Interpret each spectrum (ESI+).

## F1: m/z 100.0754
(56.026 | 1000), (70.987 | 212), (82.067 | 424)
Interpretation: Composition C5H10NO+; not identified further. Confidence 0.98. Observed at 520 s.
Ranked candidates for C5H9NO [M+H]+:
- Cyclopentan-1-one oxime, ON=C1CCCC1 (0.05)
- 4-(methylamino)buta-1,3-dien-1-ol, CNC=CC=CO (0.05)
- none of these (0.90)

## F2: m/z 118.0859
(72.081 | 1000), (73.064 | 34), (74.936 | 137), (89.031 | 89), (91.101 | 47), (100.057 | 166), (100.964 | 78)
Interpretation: Composition C5H12NO2+; not identified further. Likely class: Carboxylic acids and derivatives. Confidence 1.00. Observed at 434 s.
Fragment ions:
- 72.081 C4H10N+ loss of CH2O2

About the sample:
Species: Homo sapiens
MS platform: LTQ Orbitrap Velos (Thermo Scientific)
Material: maternal plasma
Project: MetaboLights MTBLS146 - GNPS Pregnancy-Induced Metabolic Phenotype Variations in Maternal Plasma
